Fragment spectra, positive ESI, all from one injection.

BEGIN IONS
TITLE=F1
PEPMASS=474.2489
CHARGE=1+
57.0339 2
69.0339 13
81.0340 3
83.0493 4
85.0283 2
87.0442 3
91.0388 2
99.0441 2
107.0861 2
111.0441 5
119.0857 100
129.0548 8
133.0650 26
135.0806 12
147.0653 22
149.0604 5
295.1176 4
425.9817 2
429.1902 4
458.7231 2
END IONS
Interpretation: No confident match or formula. Eluted at 626 s.

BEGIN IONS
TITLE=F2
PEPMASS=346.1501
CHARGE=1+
61.0288 7 C2H5O2+
69.0340 10 C4H5O+
70.0657 25
72.0811 76
84.0809 9
85.0286 100 C4H5O2+
86.0966 38
91.0390 8 C3H7O3+
97.0286 27 C5H5O2+
99.0442 6 C5H7O2+
107.0492 80 C7H7O+
109.0285 8 C6H5O2+
127.0391 28 C6H7O3+
132.1021 19
142.0866 6
145.0496 41 C6H9O4+
149.0599 39 C9H9O2+ (C6H15NO6 lost)
167.0708 9 C9H11O3+ (C6H13NO5 lost)
169.0979 21
180.0866 21 C6H14NO5+ (C9H10O3 lost)
187.1079 76
187.1440 8
201.1231 15
215.0711 17 C13H11O3+ (C2H13NO5 lost)
215.1027 32
233.0810 12 C13H13O4+ (C2H11NO4 lost)
247.1291 21
346.1497 6 C15H24NO8+ (precursor)
END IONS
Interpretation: Ion formula C15H24NO8+; adduct and structure open. Confidence 0.96. Eluted at 239 s.

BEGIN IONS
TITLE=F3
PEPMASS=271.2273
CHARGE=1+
55.0548 40 C4H7+
57.0704 27 C4H9+
67.0546 29 C5H7+
69.0703 98 C5H9+
81.0701 74 C6H9+ (C10H22O3 lost)
83.0858 76 C6H11+ (C10H20O3 lost)
93.0702 26 C7H9+ (C9H22O3 lost)
95.0856 79 C7H11+ (C9H20O3 lost)
97.0650 16 C6H9O+ (C10H22O2 lost)
97.1013 100 C7H13+ (C9H18O3 lost)
107.0856 32 C8H11+ (C8H20O3 lost)
109.1013 39 C8H13+ (C8H18O3 lost)
111.1169 37 C8H15+ (C8H16O3 lost)
119.0857 29
121.1013 58 C9H13+ (C7H18O3 lost)
123.1171 23 C9H15+ (C7H16O3 lost)
133.1015 38 C10H13+ (C6H18O3 lost)
135.1169 53 C10H15+ (C6H16O3 lost)
137.1328 16 C10H17+ (C6H14O3 lost)
139.1119 18 C9H15O+ (C7H16O2 lost)
147.1169 29 C11H15+ (C5H16O3 lost)
149.1329 16 C11H17+ (C5H14O3 lost)
153.1273 17 C10H17O+ (C6H14O2 lost)
161.1327 30
169.0864 23
217.1952 83 C16H25+ (3 H2O lost)
235.2060 56 C16H27O+ (2 H2O lost)
253.2171 29 C16H29O2+ (H2O lost)
END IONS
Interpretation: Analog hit: 12-Hydroxy lauric acid | O=C(O)CCCCCCCCCCCO | [M+H]+ | delta +54.0470 | +C4H6. Ion C16H31O3+, neutral C16H30O3. The scaffold is a hypothesis. Eluted at 569 s.

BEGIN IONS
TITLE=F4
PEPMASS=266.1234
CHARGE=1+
69.0339 2
70.0655 12 C4H8N+ (C6H12O7 lost)
72.0812 8 C4H10N+ (C6H10O7 lost)
84.0446 4 C4H6NO+ (C6H14O6 lost)
84.0810 12 C5H10N+ (C5H10O7 lost)
86.0603 17 C4H8NO+ (C6H12O6 lost)
86.0966 23 C5H12N+ (C5H8O7 lost)
87.0443 8 C4H7O2+ (C6H13NO5 lost)
97.0286 4 C5H5O2+ (C5H15NO5 lost)
98.0602 15 C5H8NO+ (C5H12O6 lost)
102.0551 2
104.0708 8 C4H10NO2+ (C6H10O5 lost)
110.0714 6
116.0707 14 C5H10NO2+ (C5H10O5 lost)
127.0391 2
128.0707 3
129.1024 6
130.0863 2
164.0709 2
175.1195 2
182.0813 13 C9H12NO3+ (CH8O4 lost)
194.0810 5 C10H12NO3+ (H8O4 lost)
212.0917 4 C10H14NO4+ (3 H2O lost)
221.1040 3
230.1026 22 C10H16NO5+ (2 H2O lost)
248.1132 100 C10H18NO6+ (H2O lost)
249.0987 6
266.1241 20 C10H20NO7+ (precursor)
END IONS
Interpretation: Likely formula C10H19NO7 ([M+H]+, ion C10H20NO7+). Likely class: Carboxylic acids and derivatives. Confidence 0.96. Eluted at 65 s.
Ranked candidates for C10H19NO7 [M+H]+: 1-[(3-carboxypropyl)amino]-1-deoxy-fructofuranose, O=C(O)CCCNCC1(O)OC(CO)C(O)C1O: 0.30; O=C(O)CCCNCC1(O)OCC(O)C(O)C1O: 0.09; O=C(O)CCCNC1C(O)OC(CO)C(O)C1O: 0.06; O=C(O)CCCNCC(=O)C(O)C(O)C(O)CO: 0.04; O=C(O)CCCNCC1OC(O)(CO)C(O)C1O: 0.03; not listed: 0.48

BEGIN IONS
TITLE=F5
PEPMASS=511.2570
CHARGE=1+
70.0655 55 C4H8N+
80.0220 1
100.9844 1
116.0705 8 C5H10NO2+
130.0649 10 C9H8N+
183.1485 2
227.1182 63 C14H15N2O+
229.1552 15 C11H21N2O3+
239.1406 1
255.1130 100 C15H15N2O2+
271.7859 1
283.1057 32 C13H17NO6+•
283.1300 6 C13H19N2O5+
380.1605 3
509.1069 1
END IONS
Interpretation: Likely formula C27H34N4O6 ([M+H]+, ion C27H35N4O6+). Confidence 0.95. Eluted at 508 s.

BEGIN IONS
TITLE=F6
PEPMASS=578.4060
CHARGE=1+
61.0290 8 C2H5O2+
70.0655 25 C4H8N+
73.0288 4 C3H5O2+
81.0701 4 C6H9+
85.0286 8 C4H5O2+
91.0391 9 C3H7O3+
95.0858 3 C7H11+
97.0286 6 C5H5O2+
105.0699 4 C8H9+
107.0855 4 C8H11+
114.0916 16 C6H12NO+
121.1018 2 C9H13+
124.1122 9 C8H14N+
126.1278 11 C8H16N+
127.0392 3 C6H7O3+
127.1118 3 C8H15O+
133.1013 4 C10H13+
135.1170 3 C10H15+
145.1017 8 C11H13+
147.1169 15 C11H15+
159.1167 8 C12H15+
161.1327 35 C12H17+
173.1324 6 C13H17+
199.1480 2 C15H19+
255.2111 41 C19H27+
273.2220 3 C19H29O+
560.3920 6
578.4060 100 C33H56NO7+ (precursor)
END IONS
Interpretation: Likely formula C33H55NO7 ([M+H]+, ion C33H56NO7+). Likely class: Steroids and steroid derivatives. Confidence 0.97. Eluted at 428 s.
Ranked candidates for C33H55NO7 [M+H]+: CC1CCC2(NC1)OC1CC3C4CCC5CC(OC6OC(CO)C(O)C(O)C6O)CCC5(C)C4CCC3(C)C1C2C: 0.46; not listed: 0.54

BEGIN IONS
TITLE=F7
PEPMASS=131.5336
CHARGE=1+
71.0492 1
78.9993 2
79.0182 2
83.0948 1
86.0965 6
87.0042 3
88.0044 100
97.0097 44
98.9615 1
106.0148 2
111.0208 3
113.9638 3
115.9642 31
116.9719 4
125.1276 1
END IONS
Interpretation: No annotation. Eluted at 453 s.

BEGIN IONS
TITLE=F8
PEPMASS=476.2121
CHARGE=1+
57.0340 19 C3H5O+
60.0448 5
61.0289 11 C2H5O2+
69.0338 25 C4H5O+
70.0655 22
73.0288 81 C3H5O2+
85.0286 50 C4H5O2+
86.0967 12
87.0442 6 C4H7O2+
97.0286 72 C5H5O2+
97.0703 4
105.0702 7 C8H9+
109.0281 7 C6H5O2+
115.0390 57 C5H7O3+
116.0709 7
120.0809 10
127.0391 24 C6H7O3+
133.0496 8 C5H9O4+
133.0646 9 C9H9O+
137.0597 20 C8H9O2+
144.0655 5
145.0501 23 C6H9O4+
150.0768 4 C5H12NO4+
162.0759 4 C6H12NO4+
165.0912 100 C10H13O2+
189.0893 5
223.0618 4
241.0710 5 C11H13O6+
END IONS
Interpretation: Ion formula C21H34NO11+; adduct and structure open. Likely class: Organooxygen compounds. Confidence 1.00. Eluted at 402 s.

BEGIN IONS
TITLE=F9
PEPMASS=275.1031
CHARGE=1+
74.0241 7 C2H4NO2+
118.0651 5 C8H8N+ (C6H7NO4 lost)
130.0652 14 C9H8N+ (C5H7NO4 lost)
156.0811 8 C11H10N+ (C3H5NO4 lost)
159.0919 94 C10H11N2+ (C4H4O4 lost)
168.0811 6 C12H10N+ (C2H5NO4 lost)
184.0758 37 C12H10NO+ (C2H5NO3 lost)
185.1075 3
188.0709 6 C11H10NO2+ (C3H5NO2 lost)
194.0602 2
196.0758 1
198.0543 1
202.0864 100 C12H12NO2+ (C2H3NO2 lost)
212.0709 3
214.0863 1
229.0973 4
231.1132 2
240.0661 6 C14H10NO3+ (H2O + NH3 lost)
258.0760 10 C14H12NO4+ (NH3 lost)
275.0998 8 C14H15N2O4+ (precursor)
END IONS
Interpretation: Level 4: C14H14N2O4 | [M+H]+. Eluted at 352 s.

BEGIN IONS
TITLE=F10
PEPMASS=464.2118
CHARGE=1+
55.0185 1
57.0341 2
61.0289 5 C2H5O2+
69.0339 9 C4H5O+
70.0655 5
71.0495 1
72.0812 1
73.0287 2
81.0339 3
85.0286 100 C4H5O2+
86.0967 3
87.0442 1
91.0391 6 C3H7O3+
97.0286 26 C5H5O2+
99.0442 5 C5H7O2+
105.0700 5 C8H9+
109.0285 8 C6H5O2+
110.0714 1
127.0391 39 C6H7O3+
145.0497 63 C6H9O4+
147.0797 1
163.0603 12 C6H11O5+
231.1022 2
285.1331 4
325.1135 1
END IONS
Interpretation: Ion formula C20H34NO11+; adduct and structure open. Likely class: Organooxygen compounds. Confidence 1.00. Eluted at 294 s.

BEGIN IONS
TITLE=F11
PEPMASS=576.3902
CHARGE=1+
53.9456 5
58.9067 4
70.0656 75 C4H8N+
72.0812 14 C4H10N+
84.0809 30 C5H10N+
86.0602 10 C4H8NO+
86.0965 24 C5H12N+
91.0391 7 C3H7O3+
102.0551 6 C4H8NO2+
110.0716 17
112.0759 100 C6H10NO+
116.0707 18 C5H10NO2+
120.0806 7 C8H10N+
124.1127 8 C8H14N+
129.1024 8
147.1625 5
161.1330 8 C12H17+
173.1298 8
183.1491 10
211.1429 6
229.1552 10
255.2105 11 C19H27+
277.8521 7
302.1695 7
338.6979 6
576.3908 55 C33H54NO7+ (precursor)
END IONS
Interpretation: Ion formula C33H54NO7+; adduct and structure open. This ion alone may not settle the call. Confidence 0.95. Eluted at 372 s.

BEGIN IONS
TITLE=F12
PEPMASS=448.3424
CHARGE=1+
70.0656 18 C4H8N+
71.0684 2
72.0811 5 C4H10N+
81.0699 2
84.0444 3
86.0967 9 C5H12N+
100.0756 6 C5H10NO+
110.0837 2
115.0867 2
116.0706 8 C5H10NO2+
120.0810 7 C8H10N+
125.8360 2
135.0810 3
147.1175 3
161.0960 4
161.1330 13 C12H17+
184.1306 3
204.0325 4
255.2115 13 C19H27+ (C8H19NO4 lost)
272.9244 3
273.2218 30 C19H29O+ (C8H17NO3 lost)
285.0901 3
383.2945 4
430.2740 5
430.3323 100 C27H44NO3+ (H2O lost)
448.3421 36 C27H46NO4+ (precursor)
END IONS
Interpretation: Ion formula C27H46NO4+; adduct and structure open. Likely class: Steroids and steroid derivatives. Confidence 1.00. Eluted at 383 s.

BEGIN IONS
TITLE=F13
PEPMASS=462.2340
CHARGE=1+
70.0655 36
71.0690 5
72.0810 6
84.0445 7
85.0288 4 C4H5O2+
86.0965 20
95.0492 4 C6H7O+
111.0440 6 C6H7O2+
119.0854 4 C9H11+
129.1025 7
135.0803 9 C9H11O+
147.0803 6 C10H11O+
157.1010 6 C12H13+
159.1170 5 C12H15+
161.0962 7 C11H13O+
165.0908 8 C10H13O2+
175.0752 10 C11H11O2+
175.1117 4
187.1109 10
189.0903 6 C12H13O2+
201.1266 8
203.1063 12 C13H15O2+
217.1222 10 C14H17O2+
229.1222 10 C15H17O2+
235.1333 4 C14H19O3+
247.1338 28 C15H19O3+
265.1438 100 C15H21O4+ (C6H15NO6 lost)
343.1871 4
END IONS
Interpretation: Ion formula C21H36NO10+; adduct and structure open. Likely class: Prenol lipids. Confidence 0.92. Eluted at 246 s.

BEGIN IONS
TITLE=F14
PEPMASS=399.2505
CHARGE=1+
55.0548 28 C4H7+
57.0704 70 C4H9+
58.9906 3
59.0497 10 C3H7O+
67.0367 3
83.0857 26 C6H11+
98.9843 12 H4O4P+
99.1329 4
101.0962 33 C6H13O+
143.0108 14 C2H8O5P+
151.0742 4
168.8903 4
199.0731 100 C6H16O5P+
214.2013 4
225.1454 4
282.8839 4
299.1620 42 C12H28O6P+ (C6H12O lost)
313.0534 4
399.2499 5 C18H40O7P+ (precursor)
END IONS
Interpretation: Ion formula C18H40O7P+; adduct and structure open. Likely class: Organic phosphoric acids and derivatives. Confidence 1.00. Eluted at 710 s.

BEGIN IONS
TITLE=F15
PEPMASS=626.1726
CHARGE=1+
57.0340 2
70.0655 8
71.0495 17 C4H7O+
72.0812 1
83.0493 2
85.0286 21 C4H5O2+
86.0966 3
111.0441 1
129.0546 10 C6H9O3+
147.0659 1
227.1027 1
244.1289 1
245.0447 4 C13H9O5+
273.0397 27 C14H9O6+
301.0346 100 C15H9O7+
303.0493 1
END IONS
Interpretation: Ion formula C27H32NO16+; adduct and structure open. Confidence 0.98. Eluted at 377 s.

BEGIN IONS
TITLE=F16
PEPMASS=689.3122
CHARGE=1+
70.0656 81 C4H8N+
72.0812 14 C4H10N+
86.0966 30 C5H12N+
88.0396 19 C3H6NO2+
101.9025 6
110.0715 8 C5H8N3+
116.0707 53 C5H10NO2+
120.0809 12 C8H10N+
136.0759 100 C8H10NO+
141.8898 6
197.1286 46 C10H17N2O2+
207.1114 7
213.1235 12 C10H17N2O3+
225.1237 41 C11H17N2O3+
229.1564 7
279.1345 20 C14H19N2O4+
340.1504 48 C15H22N3O6+
383.1929 22
411.1878 46
631.7609 8
END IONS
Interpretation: Likely formula C32H44N6O11 ([M+H]+, ion C32H45N6O11+). Likely class: Polypeptides. Confidence 0.95. Eluted at 386 s.

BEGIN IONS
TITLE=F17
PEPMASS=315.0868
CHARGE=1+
119.0489 1
147.0443 29 C9H7O2+ (C8H8O4 lost)
153.0184 57 C7H5O4+ (C10H10O2 lost)
171.0290 41 C7H7O5+ (C10H8O lost)
179.0338 7 C9H7O4+ (C8H8O2 lost)
273.0760 100 C15H13O5+ (C2H2O lost)
297.1879 3
315.0867 60 C17H15O6+ (precursor)
END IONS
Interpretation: Likely formula C17H14O6 ([M+H]+, ion C17H15O6+). Likely class: Flavonoids. Confidence 0.99. Eluted at 618 s.

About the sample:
Source: Bacteroides thetaiotaomicron
Mass spectrometer: Q Exactive
Extract: C18 SPE, methanol-water (1:1)
Time: 0 h
Medium: PSB
Treatment: Ketchup extract
Strain: VPI-5482
Method: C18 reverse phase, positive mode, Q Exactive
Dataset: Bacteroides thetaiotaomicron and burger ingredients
